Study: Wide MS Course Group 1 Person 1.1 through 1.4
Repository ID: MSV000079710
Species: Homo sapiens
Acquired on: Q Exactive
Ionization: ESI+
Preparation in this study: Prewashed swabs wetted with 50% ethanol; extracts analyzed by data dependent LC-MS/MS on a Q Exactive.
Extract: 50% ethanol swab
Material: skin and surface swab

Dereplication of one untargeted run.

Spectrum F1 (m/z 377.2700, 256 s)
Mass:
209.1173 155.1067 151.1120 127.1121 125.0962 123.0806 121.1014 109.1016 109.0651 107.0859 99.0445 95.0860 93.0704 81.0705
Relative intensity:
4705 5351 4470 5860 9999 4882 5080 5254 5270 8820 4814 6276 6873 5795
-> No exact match. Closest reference: 5-(1,2,4a,5-tetramethyl-7-oxo-3,4,8,8a-tetrahydro-2H-naphthalen-1-yl)-3-methylpentanoic acid, CC1=CC(=O)CC2C1(C)CCC(C)C2(C)CCC(C)CC(=O)O ([M+H]+ 321.2424), shifted by +56.0262 (+C3H4O). Likely C23H36O4, observed as [M+H]+. Treat the relationship as a lead only.
Annotated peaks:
- m/z 81.0705 C6H9+
- m/z 93.0704 C7H9+
- m/z 95.0860 C7H11+
- m/z 99.0445 C5H7O2+
- m/z 107.0859 C8H11+
- m/z 109.0651 C7H9O+
- m/z 109.1016 C8H13+
- m/z 121.1014 C9H13+
- m/z 123.0806 C8H11O+
- m/z 125.0962 C8H13O+
- m/z 151.1120 C10H15O+

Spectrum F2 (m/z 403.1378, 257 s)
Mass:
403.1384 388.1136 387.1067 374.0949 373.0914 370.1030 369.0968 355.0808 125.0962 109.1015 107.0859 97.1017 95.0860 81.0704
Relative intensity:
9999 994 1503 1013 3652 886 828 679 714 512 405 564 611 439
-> C21H23O8+; most likely C21H22O8 as [M+H]+. No structure assigned. Confidence 1.00.
Annotated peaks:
- m/z 81.0704 C6H9+
- m/z 95.0860 C7H11+
- m/z 97.1017 C7H13+
- m/z 107.0859 C8H11+
- m/z 109.1015 C8H13+
- m/z 125.0962 C8H13O+
- m/z 355.0808 C19H15O7+ (C2H8O lost)
- m/z 369.0968 C20H17O7+ (CH6O lost)
- m/z 373.0914 C19H17O8+ (C2H6 lost)
- m/z 387.1067 C20H19O8+ (CH4 lost)
- m/z 388.1136 C20H20O8+•
- m/z 403.1384 C21H23O8+ (precursor)
Candidates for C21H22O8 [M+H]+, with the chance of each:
- Hexamethylquercetagetin, COc1ccc(-c2oc3cc(OC)c(OC)c(OC)c3c(=O)c2OC)cc1OC: 0.27
- something else: 0.73

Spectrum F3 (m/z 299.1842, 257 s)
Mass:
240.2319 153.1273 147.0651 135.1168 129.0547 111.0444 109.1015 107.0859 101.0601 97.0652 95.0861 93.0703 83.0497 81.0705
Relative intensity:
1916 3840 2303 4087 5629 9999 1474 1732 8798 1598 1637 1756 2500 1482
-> Composition C16H27O5+; not identified further. Confidence 1.00.
Annotated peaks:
- m/z 81.0705 C6H9+
- m/z 83.0497 C5H7O+
- m/z 93.0703 C7H9+
- m/z 95.0861 C7H11+
- m/z 97.0652 C6H9O+
- m/z 101.0601 C5H9O2+
- m/z 107.0859 C8H11+
- m/z 109.1015 C8H13+
- m/z 111.0444 C6H7O2+
- m/z 129.0547 C6H9O3+
- m/z 135.1168 C10H15+
- m/z 147.0651 C6H11O4+
- m/z 153.1273 C10H17O+

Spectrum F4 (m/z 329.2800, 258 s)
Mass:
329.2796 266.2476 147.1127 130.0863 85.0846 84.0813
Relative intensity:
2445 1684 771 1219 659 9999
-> Neutral formula C18H36N2O3 ([M+H]+); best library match Lauroyl Lysine, SMILES O=C(O)C(N)CCCCNC(=O)CCCCCCCCCCC. Alternative with the same formula: Lys-C12:0.
Annotated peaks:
- m/z 84.0813 C5H10N+
- m/z 130.0863 C6H12NO2+
- m/z 147.1127 C6H15N2O2+
- m/z 266.2476 C17H32NO+ (CH5NO2 lost)
- m/z 329.2796 C18H37N2O3+ (precursor)

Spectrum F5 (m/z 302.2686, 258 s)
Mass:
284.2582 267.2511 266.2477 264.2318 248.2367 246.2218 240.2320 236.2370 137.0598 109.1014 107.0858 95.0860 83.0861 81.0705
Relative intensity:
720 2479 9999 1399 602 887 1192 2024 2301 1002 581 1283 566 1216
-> C17H36NO3+; most likely C17H35NO3 as [M+H]+. No structure assigned. Confidence 0.96.
Annotated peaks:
- m/z 81.0705 C6H9+
- m/z 83.0861 C6H11+
- m/z 95.0860 C7H11+
- m/z 107.0858 C8H11+
- m/z 109.1014 C8H13+
- m/z 236.2370 C16H30N+ (CH6O3 lost)
- m/z 240.2320 C15H30NO+ (C2H6O2 lost)
- m/z 248.2367 C17H30N+ (3 H2O lost)
- m/z 266.2477 C17H32NO+ (2 H2O lost)
- m/z 284.2582 C17H34NO2+ (H2O lost)

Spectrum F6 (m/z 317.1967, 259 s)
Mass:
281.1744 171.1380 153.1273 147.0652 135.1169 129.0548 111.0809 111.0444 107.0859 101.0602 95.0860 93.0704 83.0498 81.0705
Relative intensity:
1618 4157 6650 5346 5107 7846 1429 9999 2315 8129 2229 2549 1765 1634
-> C16H29O6+; most likely C16H28O6 as [M+H]+. No structure assigned. Confidence 0.95.
Annotated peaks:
- m/z 81.0705 C6H9+
- m/z 83.0498 C5H7O+
- m/z 93.0704 C7H9+
- m/z 95.0860 C7H11+
- m/z 101.0602 C5H9O2+
- m/z 107.0859 C8H11+
- m/z 111.0444 C6H7O2+
- m/z 111.0809 C7H11O+
- m/z 129.0548 C6H9O3+
- m/z 135.1169 C10H15+
- m/z 147.0652 C6H11O4+
- m/z 153.1273 C10H17O+
- m/z 171.1380 C10H19O2+
- m/z 281.1744 C16H25O4+ (2 H2O lost)

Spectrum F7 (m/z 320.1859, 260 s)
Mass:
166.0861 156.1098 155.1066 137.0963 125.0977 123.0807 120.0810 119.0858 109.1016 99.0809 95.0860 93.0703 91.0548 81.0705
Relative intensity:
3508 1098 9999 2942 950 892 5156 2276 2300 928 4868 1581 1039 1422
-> C18H26NO4+; most likely C18H25NO4 as [M+H]+. No structure assigned. Confidence 0.96.
Annotated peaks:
- m/z 81.0705 C6H9+
- m/z 91.0548 C7H7+
- m/z 93.0703 C7H9+
- m/z 95.0860 C7H11+
- m/z 99.0809 C6H11O+
- m/z 109.1016 C8H13+
- m/z 119.0858 C9H11+
- m/z 120.0810 C8H10N+
- m/z 123.0807 C8H11O+
- m/z 137.0963 C9H13O+
- m/z 155.1066 C9H15O2+
- m/z 166.0861 C9H12NO2+

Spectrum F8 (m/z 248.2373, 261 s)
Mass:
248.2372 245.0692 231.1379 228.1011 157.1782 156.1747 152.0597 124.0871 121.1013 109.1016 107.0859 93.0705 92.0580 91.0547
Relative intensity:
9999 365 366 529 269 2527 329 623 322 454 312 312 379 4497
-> Composition C17H30N+; not identified further. Confidence 1.00.
Annotated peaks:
- m/z 91.0547 C7H7+
- m/z 93.0705 C7H9+
- m/z 107.0859 C8H11+
- m/z 109.1016 C8H13+
- m/z 121.1013 C9H13+
- m/z 156.1747 C10H22N+ (C7H8 lost)
- m/z 248.2372 C17H30N+ (precursor)
Candidates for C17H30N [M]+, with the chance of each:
- Benzyl-dimethyl-octylammonium, CCCCCCCC[N+](C)(C)Cc1ccccc1: 0.20
- something else: 0.80

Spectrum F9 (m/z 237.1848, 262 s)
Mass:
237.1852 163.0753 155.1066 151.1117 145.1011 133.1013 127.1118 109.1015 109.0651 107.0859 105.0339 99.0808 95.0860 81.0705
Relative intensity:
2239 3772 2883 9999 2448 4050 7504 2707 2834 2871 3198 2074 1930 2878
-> Composition C15H25O2+; not identified further. Confidence 1.00.
Annotated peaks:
- m/z 81.0705 C6H9+
- m/z 95.0860 C7H11+
- m/z 99.0808 C6H11O+
- m/z 105.0339 C7H5O+
- m/z 107.0859 C8H11+
- m/z 109.0651 C7H9O+
- m/z 109.1015 C8H13+
- m/z 127.1118 C8H15O+
- m/z 151.1117 C10H15O+ (C5H10O lost)
- m/z 155.1066 C9H15O2+ (C6H10 lost)
- m/z 237.1852 C15H25O2+ (precursor)

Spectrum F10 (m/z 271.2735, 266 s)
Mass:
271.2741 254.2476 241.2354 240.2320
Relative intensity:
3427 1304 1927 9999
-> C16H35N2O+; most likely C16H34N2O as [M+H]+. No structure assigned. Confidence 0.99.
Annotated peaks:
- m/z 240.2320 C15H30NO+ (CH5N lost)
- m/z 254.2476 C16H32NO+ (NH3 lost)
- m/z 271.2741 C16H35N2O+ (precursor)
Candidates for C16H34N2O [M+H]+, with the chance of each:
- N-[3-(methylamino)propyl]dodecanamide, CCCCCCCCCCCC(=O)NCCCNC: 0.25
- something else: 0.75

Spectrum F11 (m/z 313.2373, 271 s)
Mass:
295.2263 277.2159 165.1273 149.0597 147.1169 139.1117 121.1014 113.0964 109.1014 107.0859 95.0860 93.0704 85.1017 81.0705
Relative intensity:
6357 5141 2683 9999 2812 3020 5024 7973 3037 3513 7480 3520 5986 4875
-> Composition C18H33O4+; not identified further. Confidence 1.00.
Annotated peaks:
- m/z 81.0705 C6H9+
- m/z 85.1017 C6H13+
- m/z 93.0704 C7H9+
- m/z 95.0860 C7H11+
- m/z 107.0859 C8H11+
- m/z 109.1014 C8H13+
- m/z 113.0964 C7H13O+
- m/z 121.1014 C9H13+
- m/z 139.1117 C9H15O+
- m/z 147.1169 C11H15+
- m/z 149.0597 C9H9O2+
- m/z 165.1273 C11H17O+
- m/z 277.2159 C18H29O2+ (2 H2O lost)
- m/z 295.2263 C18H31O3+ (H2O lost)

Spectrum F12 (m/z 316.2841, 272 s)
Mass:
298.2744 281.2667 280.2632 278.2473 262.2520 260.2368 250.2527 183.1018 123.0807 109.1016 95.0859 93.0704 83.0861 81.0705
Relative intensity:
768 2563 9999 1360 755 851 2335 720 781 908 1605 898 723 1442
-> C18H38NO3+; most likely C18H37NO3 as [M+H]+. No structure assigned. Confidence 0.75.
Annotated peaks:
- m/z 81.0705 C6H9+
- m/z 83.0861 C6H11+
- m/z 93.0704 C7H9+
- m/z 95.0859 C7H11+
- m/z 109.1016 C8H13+
- m/z 123.0807 C8H11O+
- m/z 250.2527 C17H32N+ (CH6O3 lost)
- m/z 262.2520 C18H32N+ (3 H2O lost)
- m/z 280.2632 C18H34NO+ (2 H2O lost)
- m/z 298.2744 C18H36NO2+ (H2O lost)

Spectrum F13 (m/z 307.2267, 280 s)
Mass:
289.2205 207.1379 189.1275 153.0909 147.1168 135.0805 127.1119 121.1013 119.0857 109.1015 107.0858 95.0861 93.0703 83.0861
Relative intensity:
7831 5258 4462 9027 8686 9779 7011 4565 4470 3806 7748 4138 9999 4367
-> C19H31O3+; most likely C19H30O3 as [M+H]+. No structure assigned. Confidence 0.80.
Annotated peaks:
- m/z 83.0861 C6H11+
- m/z 93.0703 C7H9+
- m/z 95.0861 C7H11+
- m/z 107.0858 C8H11+
- m/z 109.1015 C8H13+
- m/z 119.0857 C9H11+
- m/z 121.1013 C9H13+
- m/z 127.1119 C8H15O+
- m/z 135.0805 C9H11O+
- m/z 147.1168 C11H15+
- m/z 153.0909 C9H13O2+
- m/z 189.1275 C13H17O+
- m/z 207.1379 C13H19O2+

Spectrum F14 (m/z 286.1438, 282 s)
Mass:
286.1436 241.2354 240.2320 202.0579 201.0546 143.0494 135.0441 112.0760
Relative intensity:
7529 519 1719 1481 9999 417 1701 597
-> C17H19NO3, [M+H]+: Piperine or an isomer (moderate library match). O=C(C=CC=Cc1ccc2c(c1)OCO2)N1CCCCC1.
Annotated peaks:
- m/z 112.0760 C6H10NO+
- m/z 135.0441 C8H7O2+
- m/z 143.0494 C10H7O+
- m/z 201.0546 C12H9O3+ (C5H11N lost)
- m/z 286.1436 C17H20NO3+ (precursor)

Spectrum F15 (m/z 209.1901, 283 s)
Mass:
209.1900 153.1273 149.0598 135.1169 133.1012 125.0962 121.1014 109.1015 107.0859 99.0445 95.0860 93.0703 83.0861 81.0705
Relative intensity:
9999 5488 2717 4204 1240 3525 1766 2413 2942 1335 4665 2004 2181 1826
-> Composition C14H25O+; not identified further. Confidence 1.00.
Annotated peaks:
- m/z 81.0705 C6H9+
- m/z 83.0861 C6H11+
- m/z 93.0703 C7H9+
- m/z 95.0860 C7H11+
- m/z 107.0859 C8H11+
- m/z 109.1015 C8H13+
- m/z 121.1014 C9H13+ (C5H12O lost)
- m/z 125.0962 C8H13O+ (C6H12 lost)
- m/z 135.1169 C10H15+ (C4H10O lost)
- m/z 153.1273 C10H17O+ (C4H8 lost)
- m/z 209.1900 C14H25O+ (precursor)

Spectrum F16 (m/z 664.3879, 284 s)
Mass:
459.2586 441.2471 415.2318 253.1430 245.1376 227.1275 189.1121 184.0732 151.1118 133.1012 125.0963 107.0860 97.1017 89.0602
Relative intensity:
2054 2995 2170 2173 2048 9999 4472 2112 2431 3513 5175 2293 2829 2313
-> C32H58NO13+; most likely C32H54O13 as [M+NH4]+. No structure assigned. Confidence 0.98.
Annotated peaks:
- m/z 89.0602 C4H9O2+
- m/z 97.1017 C7H13+
- m/z 107.0860 C8H11+
- m/z 125.0963 C8H13O+
- m/z 151.1118 C10H15O+
- m/z 184.0732 C9H12O4+•
- m/z 189.1121 C9H17O4+
- m/z 227.1275 C12H19O4+
- m/z 245.1376 C12H21O5+
- m/z 253.1430 C14H21O4+
- m/z 415.2318 C21H35O8+
- m/z 441.2471 C23H37O8+
- m/z 459.2586 C23H39O9+

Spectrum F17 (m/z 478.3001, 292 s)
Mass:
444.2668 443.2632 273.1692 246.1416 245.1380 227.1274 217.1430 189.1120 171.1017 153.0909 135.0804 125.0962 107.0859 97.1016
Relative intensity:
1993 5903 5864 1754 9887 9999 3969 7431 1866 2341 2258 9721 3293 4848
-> C23H44NO9+; most likely C23H40O9 as [M+NH4]+. No structure assigned. Confidence 0.96.
Annotated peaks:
- m/z 97.1016 C7H13+
- m/z 107.0859 C8H11+
- m/z 125.0962 C8H13O+
- m/z 135.0804 C9H11O+
- m/z 153.0909 C9H13O2+
- m/z 171.1017 C9H15O3+
- m/z 189.1120 C9H17O4+
- m/z 217.1430 C11H21O4+
- m/z 227.1274 C12H19O4+
- m/z 245.1380 C12H21O5+
- m/z 273.1692 C14H25O5+
- m/z 443.2632 C23H39O8+ (H2O + NH3 lost)
Candidates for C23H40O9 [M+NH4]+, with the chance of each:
- CCOC(=O)CCCCCCCC(=O)OCC(O)COC(=O)CCCCCCCC(=O)O (in silico): 0.08
- CCOC(=O)CCCCCCCC(=O)OCC(CO)OC(=O)CCCCCCCC(=O)O (in silico): 0.06
- CCOC(=O)CCCCCCCC(=O)OC(CO)COC(=O)CCCCCCCC(=O)O (in silico): 0.03
- something else: 0.83

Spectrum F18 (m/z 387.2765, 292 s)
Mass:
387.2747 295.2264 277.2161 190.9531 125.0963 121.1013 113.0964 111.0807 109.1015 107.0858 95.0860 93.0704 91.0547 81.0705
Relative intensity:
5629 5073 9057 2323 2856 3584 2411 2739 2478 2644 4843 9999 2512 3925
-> Composition C21H39O6+; not identified further. Confidence 0.97.
Annotated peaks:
- m/z 81.0705 C6H9+
- m/z 91.0547 C7H7+
- m/z 93.0704 C7H9+
- m/z 95.0860 C7H11+
- m/z 107.0858 C8H11+
- m/z 109.1015 C8H13+
- m/z 111.0807 C7H11O+
- m/z 113.0964 C7H13O+
- m/z 121.1013 C9H13+
- m/z 125.0963 C8H13O+
- m/z 277.2161 C18H29O2+
- m/z 295.2264 C18H31O3+ (C3H8O3 lost)
- m/z 387.2747 C21H39O6+ (precursor)

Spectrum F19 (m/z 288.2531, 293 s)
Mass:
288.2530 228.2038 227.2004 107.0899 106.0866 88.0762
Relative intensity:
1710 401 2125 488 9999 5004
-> [M+H]+ of C16H33NO3: Lauryl diethanolamide, CCCCCCCCCCCC(=O)N(CCO)CCO, or an isomer much like it. Confidence 0.99.
Annotated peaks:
- m/z 88.0762 C4H10NO+
- m/z 106.0866 C4H12NO2+
- m/z 227.2004 C14H27O2+ (C2H7NO lost)
- m/z 288.2530 C16H34NO3+ (precursor)
Candidates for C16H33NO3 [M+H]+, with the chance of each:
- Lauryl diethanolamide, CCCCCCCCCCCC(=O)N(CCO)CCO: 0.16
- something else: 0.84

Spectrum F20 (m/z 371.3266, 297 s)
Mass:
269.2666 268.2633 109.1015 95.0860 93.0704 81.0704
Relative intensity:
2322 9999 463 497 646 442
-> Composition C21H43N2O3+; not identified further. Confidence 1.00.
Annotated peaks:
- m/z 81.0704 C6H9+
- m/z 93.0704 C7H9+
- m/z 95.0860 C7H11+
- m/z 109.1015 C8H13+
- m/z 268.2633 C17H34NO+

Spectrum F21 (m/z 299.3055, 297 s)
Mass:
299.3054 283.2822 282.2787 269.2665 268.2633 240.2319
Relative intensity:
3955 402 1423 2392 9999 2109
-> C18H39N2O+; most likely C18H38N2O as [M+H]+. No structure assigned. Confidence 0.98.
Annotated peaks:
- m/z 240.2319 C15H30NO+ (C3H9N lost)
- m/z 268.2633 C17H34NO+ (CH5N lost)
- m/z 282.2787 C18H36NO+ (NH3 lost)
- m/z 299.3054 C18H39N2O+ (precursor)
Candidates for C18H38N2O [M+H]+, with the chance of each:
- N-[3-(methylamino)propyl]tetradecanamide, CCCCCCCCCCCCCC(=O)NCCCNC: 0.50
- something else: 0.50

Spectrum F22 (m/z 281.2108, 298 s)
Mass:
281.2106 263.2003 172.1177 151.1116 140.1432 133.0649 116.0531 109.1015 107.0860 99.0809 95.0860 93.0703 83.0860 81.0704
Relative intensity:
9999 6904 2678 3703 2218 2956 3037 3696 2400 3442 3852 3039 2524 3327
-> C17H29O3+; most likely C17H28O3 as [M+H]+. No structure assigned. Confidence 0.97.
Annotated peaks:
- m/z 81.0704 C6H9+
- m/z 83.0860 C6H11+
- m/z 93.0703 C7H9+
- m/z 95.0860 C7H11+
- m/z 99.0809 C6H11O+
- m/z 107.0860 C8H11+
- m/z 109.1015 C8H13+
- m/z 133.0649 C9H9O+
- m/z 151.1116 C10H15O+
- m/z 263.2003 C17H27O2+ (H2O lost)
- m/z 281.2106 C17H29O3+ (precursor)

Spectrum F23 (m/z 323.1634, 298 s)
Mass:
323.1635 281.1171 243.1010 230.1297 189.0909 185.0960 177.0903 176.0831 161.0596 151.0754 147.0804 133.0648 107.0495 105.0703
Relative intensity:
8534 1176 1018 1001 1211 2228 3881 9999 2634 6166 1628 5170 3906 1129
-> Formula only (level 4): ion C21H23O3+; adduct uncertain.
Annotated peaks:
- m/z 105.0703 C8H9+
- m/z 107.0495 C7H7O+
- m/z 133.0648 C9H9O+
- m/z 147.0804 C10H11O+
- m/z 151.0754 C9H11O2+
- m/z 161.0596 C10H9O2+
- m/z 176.0831 C11H12O2+•
- m/z 177.0903 C11H13O2+
- m/z 185.0960 C13H13O+
- m/z 189.0909 C12H13O2+
- m/z 230.1297 C15H18O2+•
- m/z 243.1010 C15H15O3+ (C6H8 lost)
- m/z 281.1171 C18H17O3+ (C3H6 lost)
- m/z 323.1635 C21H23O3+ (precursor)

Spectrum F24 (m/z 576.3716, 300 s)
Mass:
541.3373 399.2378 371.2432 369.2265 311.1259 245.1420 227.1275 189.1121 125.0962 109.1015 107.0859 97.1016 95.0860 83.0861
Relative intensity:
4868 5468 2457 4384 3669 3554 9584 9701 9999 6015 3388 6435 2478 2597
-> Composition C29H54NO10+; not identified further. Confidence 0.96.
Annotated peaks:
- m/z 83.0861 C6H11+
- m/z 95.0860 C7H11+
- m/z 97.1016 C7H13+
- m/z 107.0859 C8H11+
- m/z 109.1015 C8H13+
- m/z 125.0962 C8H13O+
- m/z 189.1121 C9H17O4+
- m/z 227.1275 C12H19O4+
- m/z 245.1420 C15H19NO2+•
- m/z 369.2265 C20H33O6+
- m/z 371.2432 C20H35O6+
- m/z 399.2378 C21H35O7+
- m/z 541.3373 C29H49O9+ (H2O + NH3 lost)

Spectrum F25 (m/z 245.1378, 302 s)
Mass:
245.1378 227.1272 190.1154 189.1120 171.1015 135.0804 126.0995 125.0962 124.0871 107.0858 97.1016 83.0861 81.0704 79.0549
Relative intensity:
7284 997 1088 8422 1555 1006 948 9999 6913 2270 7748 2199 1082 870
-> Composition C12H21O5+; not identified further. Confidence 0.99.
Annotated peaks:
- m/z 79.0549 C6H7+
- m/z 81.0704 C6H9+
- m/z 83.0861 C6H11+
- m/z 97.1016 C7H13+
- m/z 107.0858 C8H11+
- m/z 125.0962 C8H13O+
- m/z 135.0804 C9H11O+
- m/z 171.1015 C9H15O3+ (C3H6O2 lost)
- m/z 189.1120 C9H17O4+ (C3H4O lost)
- m/z 227.1272 C12H19O4+ (H2O lost)
- m/z 245.1378 C12H21O5+ (precursor)

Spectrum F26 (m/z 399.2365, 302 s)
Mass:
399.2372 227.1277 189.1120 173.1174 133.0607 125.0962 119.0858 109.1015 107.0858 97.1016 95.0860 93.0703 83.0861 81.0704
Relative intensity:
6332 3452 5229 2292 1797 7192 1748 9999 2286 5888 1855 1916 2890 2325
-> Composition C21H35O7+; not identified further. May be an in-source fragment. Confidence 0.94.
Annotated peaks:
- m/z 81.0704 C6H9+
- m/z 83.0861 C6H11+
- m/z 93.0703 C7H9+
- m/z 95.0860 C7H11+
- m/z 97.1016 C7H13+
- m/z 107.0858 C8H11+
- m/z 109.1015 C8H13+
- m/z 119.0858 C9H11+
- m/z 125.0962 C8H13O+
- m/z 173.1174 C9H17O3+
- m/z 189.1120 C9H17O4+
- m/z 227.1277 C12H19O4+
- m/z 399.2372 C21H35O7+ (precursor)

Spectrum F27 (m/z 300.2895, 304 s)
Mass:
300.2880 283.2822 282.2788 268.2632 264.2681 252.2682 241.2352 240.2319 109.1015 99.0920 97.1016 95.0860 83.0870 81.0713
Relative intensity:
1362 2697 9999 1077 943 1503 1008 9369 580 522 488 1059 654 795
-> C18H38NO2+; most likely C18H37NO2 as [M+H]+. No structure assigned. Confidence 0.93.
Annotated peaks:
- m/z 95.0860 C7H11+
- m/z 97.1016 C7H13+
- m/z 109.1015 C8H13+
- m/z 240.2319 C15H30NO+ (C3H8O lost)
- m/z 252.2682 C17H34N+ (CH4O2 lost)
- m/z 264.2681 C18H34N+ (2 H2O lost)
- m/z 268.2632 C17H34NO+ (CH4O lost)
- m/z 282.2788 C18H36NO+ (H2O lost)
- m/z 300.2880 C18H38NO2+ (precursor)

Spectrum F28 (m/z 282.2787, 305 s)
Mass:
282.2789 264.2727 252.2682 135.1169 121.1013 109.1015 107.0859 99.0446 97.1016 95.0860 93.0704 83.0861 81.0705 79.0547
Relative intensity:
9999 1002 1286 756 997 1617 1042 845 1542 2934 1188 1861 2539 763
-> Composition C18H36NO+; not identified further. Confidence 0.99. Co-elutes with F27, which gives this ion as a fragment: possibly formed in the source.
Annotated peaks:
- m/z 79.0547 C6H7+
- m/z 81.0705 C6H9+
- m/z 83.0861 C6H11+
- m/z 93.0704 C7H9+
- m/z 95.0860 C7H11+
- m/z 97.1016 C7H13+
- m/z 107.0859 C8H11+
- m/z 109.1015 C8H13+
- m/z 121.1013 C9H13+
- m/z 135.1169 C10H15+
- m/z 252.2682 C17H34N+ (CH2O lost)
- m/z 282.2789 C18H36NO+ (precursor)

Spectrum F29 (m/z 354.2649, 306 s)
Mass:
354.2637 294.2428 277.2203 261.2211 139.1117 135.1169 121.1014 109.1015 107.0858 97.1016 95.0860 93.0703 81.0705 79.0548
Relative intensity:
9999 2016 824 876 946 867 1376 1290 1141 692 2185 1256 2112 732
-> Composition C20H36NO4+; not identified further. Confidence 0.99.
Annotated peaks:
- m/z 79.0548 C6H7+
- m/z 81.0705 C6H9+
- m/z 93.0703 C7H9+
- m/z 95.0860 C7H11+
- m/z 97.1016 C7H13+
- m/z 107.0858 C8H11+
- m/z 109.1015 C8H13+
- m/z 121.1014 C9H13+
- m/z 135.1169 C10H15+
- m/z 139.1117 C9H15O+
- m/z 261.2211 C18H29O+ (C2H7NO3 lost)
- m/z 294.2428 C18H32NO2+ (C2H4O2 lost)
- m/z 354.2637 C20H36NO4+ (precursor)

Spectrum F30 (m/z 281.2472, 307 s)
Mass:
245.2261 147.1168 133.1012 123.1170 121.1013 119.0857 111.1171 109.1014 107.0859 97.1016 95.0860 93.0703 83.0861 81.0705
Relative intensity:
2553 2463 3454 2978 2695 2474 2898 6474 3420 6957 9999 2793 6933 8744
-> Composition C18H33O2+; not identified further. Likely class: Fatty Acyls. Confidence 1.00.
Annotated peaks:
- m/z 81.0705 C6H9+
- m/z 83.0861 C6H11+
- m/z 93.0703 C7H9+
- m/z 95.0860 C7H11+
- m/z 97.1016 C7H13+
- m/z 107.0859 C8H11+
- m/z 109.1014 C8H13+
- m/z 111.1171 C8H15+
- m/z 119.0857 C9H11+
- m/z 121.1013 C9H13+
- m/z 123.1170 C9H15+
- m/z 147.1168 C11H15+
- m/z 245.2261 C18H29+ (2 H2O lost)

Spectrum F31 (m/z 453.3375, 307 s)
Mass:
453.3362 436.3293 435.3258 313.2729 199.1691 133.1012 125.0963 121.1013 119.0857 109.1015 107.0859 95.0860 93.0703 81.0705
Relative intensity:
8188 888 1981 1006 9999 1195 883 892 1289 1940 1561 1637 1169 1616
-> Composition C30H45O3+; not identified further. Confidence 0.98.
Annotated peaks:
- m/z 81.0705 C6H9+
- m/z 93.0703 C7H9+
- m/z 95.0860 C7H11+
- m/z 107.0859 C8H11+
- m/z 109.1015 C8H13+
- m/z 119.0857 C9H11+
- m/z 121.1013 C9H13+
- m/z 125.0963 C8H13O+
- m/z 199.1691 C12H23O2+
- m/z 313.2729 C19H37O3+
- m/z 435.3258 C30H43O2+ (H2O lost)
- m/z 453.3362 C30H45O3+ (precursor)

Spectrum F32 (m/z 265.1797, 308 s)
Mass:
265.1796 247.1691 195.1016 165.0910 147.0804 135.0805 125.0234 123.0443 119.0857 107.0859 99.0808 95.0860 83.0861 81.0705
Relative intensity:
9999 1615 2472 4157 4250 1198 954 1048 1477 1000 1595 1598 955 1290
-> Composition C16H25O3+; not identified further. Confidence 1.00.
Annotated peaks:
- m/z 81.0705 C6H9+
- m/z 83.0861 C6H11+
- m/z 95.0860 C7H11+
- m/z 99.0808 C6H11O+
- m/z 107.0859 C8H11+
- m/z 119.0857 C9H11+
- m/z 123.0443 C7H7O2+
- m/z 125.0234 C6H5O3+
- m/z 135.0805 C9H11O+
- m/z 147.0804 C10H11O+
- m/z 165.0910 C10H13O2+
- m/z 195.1016 C11H15O3+ (C5H10 lost)
- m/z 247.1691 C16H23O2+ (H2O lost)
- m/z 265.1796 C16H25O3+ (precursor)

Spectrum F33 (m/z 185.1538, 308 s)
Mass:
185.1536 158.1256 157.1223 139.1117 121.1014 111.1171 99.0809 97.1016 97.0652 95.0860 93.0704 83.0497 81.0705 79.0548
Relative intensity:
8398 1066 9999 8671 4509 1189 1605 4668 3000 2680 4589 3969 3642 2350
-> Composition C11H21O2+; not identified further. Confidence 0.99.
Annotated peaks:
- m/z 79.0548 C6H7+
- m/z 81.0705 C6H9+
- m/z 83.0497 C5H7O+
- m/z 93.0704 C7H9+ (C4H12O2 lost)
- m/z 95.0860 C7H11+ (C4H10O2 lost)
- m/z 97.0652 C6H9O+ (C5H12O lost)
- m/z 97.1016 C7H13+ (C4H8O2 lost)
- m/z 99.0809 C6H11O+ (C5H10O lost)
- m/z 111.1171 C8H15+ (C3H6O2 lost)
- m/z 121.1014 C9H13+ (C2H8O2 lost)
- m/z 139.1117 C9H15O+ (C2H6O lost)
- m/z 157.1223 C9H17O2+ (C2H4 lost)
- m/z 185.1536 C11H21O2+ (precursor)
